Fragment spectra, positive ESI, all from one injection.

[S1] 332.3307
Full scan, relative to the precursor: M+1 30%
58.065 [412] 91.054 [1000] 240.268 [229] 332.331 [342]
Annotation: [M]+ of C23H42N: Benzyl-dimethyl-tetradecylammonium, CCCCCCCCCCCCCC[N+](C)(C)Cc1ccccc1, or an isomer much like it. Likely class: Benzene and substituted derivatives. tR 0.7 min. Collision energy 50.
Candidates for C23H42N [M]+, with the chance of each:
- Benzyl-dimethyl-tetradecylammonium, CCCCCCCCCCCCCC[N+](C)(C)Cc1ccccc1: 97%
- other: 3%
Peaks:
- 58.065: C3H8N+
- 91.054: C7H7+
- 240.268: C16H34N+
- 332.331: C23H42N+ precursor

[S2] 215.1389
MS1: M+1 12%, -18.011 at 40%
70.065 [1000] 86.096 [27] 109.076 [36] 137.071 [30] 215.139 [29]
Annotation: Ion formula C10H19N2O3+; adduct and structure open. Likely class: Carboxylic acids and derivatives. tR 0.8 min. Collision energy 50.
Peaks:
- 70.065: C4H8N+
- 215.139: C10H19N2O3+ precursor

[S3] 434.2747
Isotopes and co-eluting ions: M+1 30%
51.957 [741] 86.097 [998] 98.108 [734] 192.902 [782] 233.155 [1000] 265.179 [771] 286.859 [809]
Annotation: Unassigned. tR 0.8 min. Collision energy 50.

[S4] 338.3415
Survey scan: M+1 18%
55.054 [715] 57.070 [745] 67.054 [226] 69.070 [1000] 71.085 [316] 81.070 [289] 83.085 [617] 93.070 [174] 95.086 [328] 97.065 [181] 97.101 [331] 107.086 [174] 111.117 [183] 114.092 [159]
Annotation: Lipid FA 22:1 amide (C22H43NO, [M+H]+), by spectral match. (fatty acid amide). tR 0.8 min. Collision energy 50.
Peaks:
- 55.054: C4H7+
- 57.070: C4H9+
- 67.054: C5H7+
- 69.070: C5H9+
- 71.085: C5H11+
- 81.070: C6H9+
- 83.085: C6H11+
- 93.070: C7H9+
- 95.086: C7H11+
- 97.065: C6H9O+
- 97.101: C7H13+
- 107.086: C8H11+
- 111.117: C8H15+
- 114.092: C6H12NO+

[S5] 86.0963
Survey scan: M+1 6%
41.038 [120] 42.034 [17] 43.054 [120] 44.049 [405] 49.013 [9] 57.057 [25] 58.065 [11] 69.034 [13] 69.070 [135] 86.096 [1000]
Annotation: Ion formula C5H12N+; adduct and structure open. May be an in-source fragment. tR 0.8 min. Collision energy 50.
Peaks:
- 41.038: C3H5+
- 42.034: C2H4N+
- 43.054: C3H7+
- 44.049: C2H6N+
- 69.070: C5H9+
- 86.096: C5H12N+ precursor

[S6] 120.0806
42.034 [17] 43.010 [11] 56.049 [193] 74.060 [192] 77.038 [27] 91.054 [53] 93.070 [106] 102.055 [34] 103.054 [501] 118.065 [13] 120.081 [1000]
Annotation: Ion formula C8H10N+; adduct and structure open. May be an in-source fragment. tR 0.8 min. Collision energy 50.
Peaks:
- 56.049: C3H6N+
- 77.038: C6H5+
- 91.054: C7H7+
- 93.070: C7H9+
- 103.054: C8H7+
- 120.081: C8H10N+ precursor

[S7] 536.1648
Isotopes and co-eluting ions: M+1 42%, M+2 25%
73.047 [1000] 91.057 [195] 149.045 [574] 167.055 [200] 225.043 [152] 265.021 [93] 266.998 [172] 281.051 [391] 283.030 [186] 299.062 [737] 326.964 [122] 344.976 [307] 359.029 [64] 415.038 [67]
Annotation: No annotation. tR 0.8 min. Collision energy 50.

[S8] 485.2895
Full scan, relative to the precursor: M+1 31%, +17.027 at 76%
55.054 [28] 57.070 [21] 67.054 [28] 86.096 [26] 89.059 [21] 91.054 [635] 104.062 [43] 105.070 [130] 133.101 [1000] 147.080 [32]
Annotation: Ion formula C29H41O6+; adduct and structure open. Likely class: Benzene and substituted derivatives. tR 0.8 min. Collision energy 50.
Peaks:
- 91.054: C7H7+
- 105.070: C8H9+
- 133.101: C10H13+

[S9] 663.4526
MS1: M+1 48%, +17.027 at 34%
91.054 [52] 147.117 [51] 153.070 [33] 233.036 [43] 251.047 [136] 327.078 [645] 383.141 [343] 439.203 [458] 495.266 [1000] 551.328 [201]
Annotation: No confident match or formula. tR 0.8 min. Collision energy 50.

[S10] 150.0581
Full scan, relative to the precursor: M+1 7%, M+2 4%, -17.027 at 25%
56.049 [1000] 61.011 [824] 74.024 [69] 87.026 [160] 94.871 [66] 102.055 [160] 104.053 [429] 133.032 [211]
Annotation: Putatively Methionine (C5H11NO2S, [M+H]+): CSCCC(N)C(=O)O. Belongs to Organic acids and derivatives > Carboxylic acids and derivatives. tR 0.7 min. Collision energy 50.
Peaks:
- 56.049: C3H6N+
- 61.011: C2H5S+
- 74.024: C2H4NO2+
- 87.026: C4H7S+
- 102.055: C4H8NO2+
- 104.053: C4H10NS+
- 133.032: C5H9O2S+

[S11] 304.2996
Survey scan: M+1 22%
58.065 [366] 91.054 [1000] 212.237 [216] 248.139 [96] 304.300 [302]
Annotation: Ion formula C21H38N+; adduct and structure open. Likely class: Benzene and substituted derivatives. tR 0.7 min. Collision energy 50.
Peaks:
- 58.065: C3H8N+
- 91.054: C7H7+
- 212.237: C14H30N+
- 304.300: C21H38N+ precursor

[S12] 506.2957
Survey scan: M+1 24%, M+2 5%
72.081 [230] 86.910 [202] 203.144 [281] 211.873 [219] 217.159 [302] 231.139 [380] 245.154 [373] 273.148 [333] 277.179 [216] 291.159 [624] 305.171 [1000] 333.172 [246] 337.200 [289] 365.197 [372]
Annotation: Unknown. tR 0.8 min. Collision energy 50.

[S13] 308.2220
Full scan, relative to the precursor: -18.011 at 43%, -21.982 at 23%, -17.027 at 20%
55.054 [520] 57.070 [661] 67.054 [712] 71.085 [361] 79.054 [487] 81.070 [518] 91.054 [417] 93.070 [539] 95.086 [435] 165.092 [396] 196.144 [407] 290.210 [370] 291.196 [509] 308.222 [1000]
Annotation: Not annotated. tR 0.8 min. Collision energy 50.

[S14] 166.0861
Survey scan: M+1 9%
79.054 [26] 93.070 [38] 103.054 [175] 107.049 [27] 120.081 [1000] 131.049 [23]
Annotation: Phenylalanine, C9H11NO2, [M+H]+, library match (level 2). SMILES NC(Cc1ccccc1)C(=O)O A positional isomer or stereoisomer could give the same spectrum. Compound class: Organic acids and derivatives / Carboxylic acids and derivatives. tR 0.8 min. Collision energy 50.
Peaks:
- 79.054: C6H7+
- 93.070: C7H9+
- 103.054: C8H7+
- 107.049: C7H7O+
- 120.081: C8H10N+
- 131.049: C9H7O+

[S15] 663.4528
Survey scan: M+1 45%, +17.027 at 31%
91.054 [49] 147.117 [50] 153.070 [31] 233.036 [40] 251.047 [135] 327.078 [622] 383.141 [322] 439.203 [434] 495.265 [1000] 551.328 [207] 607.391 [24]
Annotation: Unknown. tR 0.8 min. Collision energy 50.

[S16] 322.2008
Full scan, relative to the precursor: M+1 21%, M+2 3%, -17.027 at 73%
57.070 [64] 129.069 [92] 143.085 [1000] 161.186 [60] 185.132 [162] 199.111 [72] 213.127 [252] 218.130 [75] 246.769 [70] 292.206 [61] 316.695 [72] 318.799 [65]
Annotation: C18H28NO4+; most likely C18H24O4 as [M+NH4]+. No structure assigned. tR 0.7 min. Collision energy 50.
Peaks:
- 57.070: C4H9+
- 129.069: C10H9+
- 143.085: C11H11+
- 185.132: C14H17+
- 213.127: C15H17O+

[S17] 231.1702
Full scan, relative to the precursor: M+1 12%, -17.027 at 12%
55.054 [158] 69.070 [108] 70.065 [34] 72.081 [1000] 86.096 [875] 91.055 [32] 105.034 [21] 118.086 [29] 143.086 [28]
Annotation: Ion formula C11H23N2O3+; adduct and structure open. Likely class: Carboxylic acids and derivatives. tR 0.8 min. Collision energy 50.
Peaks:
- 55.054: C4H7+
- 69.070: C5H9+
- 72.081: C4H10N+
- 86.096: C5H12N+

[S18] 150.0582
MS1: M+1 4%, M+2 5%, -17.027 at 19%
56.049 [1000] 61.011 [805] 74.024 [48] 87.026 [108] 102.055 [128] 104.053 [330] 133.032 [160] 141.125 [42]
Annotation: Putatively Methionine (C5H11NO2S, [M+H]+): CSCCC(N)C(=O)O. Class: Organic acids and derivatives > Carboxylic acids and derivatives. tR 0.8 min. Collision energy 50.
Peaks:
- 56.049: C3H6N+
- 61.011: C2H5S+
- 74.024: C2H4NO2+
- 87.026: C4H7S+
- 102.055: C4H8NO2+
- 104.053: C4H10NS+
- 133.032: C5H9O2S+

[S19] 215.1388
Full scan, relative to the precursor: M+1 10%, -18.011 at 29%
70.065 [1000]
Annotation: Ion formula C10H19N2O3+; adduct and structure open. Likely class: Carboxylic acids and derivatives. tR 0.7 min. Collision energy 50.
Peaks:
- 70.065: C4H8N+

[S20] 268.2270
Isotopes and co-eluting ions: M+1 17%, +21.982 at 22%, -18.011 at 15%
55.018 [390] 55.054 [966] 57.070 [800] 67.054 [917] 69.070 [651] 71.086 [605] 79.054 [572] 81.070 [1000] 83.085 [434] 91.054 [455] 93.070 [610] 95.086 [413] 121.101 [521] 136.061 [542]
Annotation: Ion formula C16H30NO2+; adduct and structure open. tR 0.8 min. Collision energy 50.
Peaks:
- 55.018: C3H3O+
- 55.054: C4H7+
- 57.070: C4H9+
- 67.054: C5H7+
- 69.070: C5H9+
- 71.086: C5H11+
- 79.054: C6H7+
- 81.070: C6H9+
- 83.085: C6H11+
- 91.054: C7H7+
- 93.070: C7H9+
- 95.086: C7H11+
- 121.101: C9H13+

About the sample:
Source: Escherichia coli
Mass spectrometer: Thermo Orbitrap Exploris 240
Strain: clinical isolate
Material: culture supernatant
Time: 4 h
Dose: 4x MIC
Dataset: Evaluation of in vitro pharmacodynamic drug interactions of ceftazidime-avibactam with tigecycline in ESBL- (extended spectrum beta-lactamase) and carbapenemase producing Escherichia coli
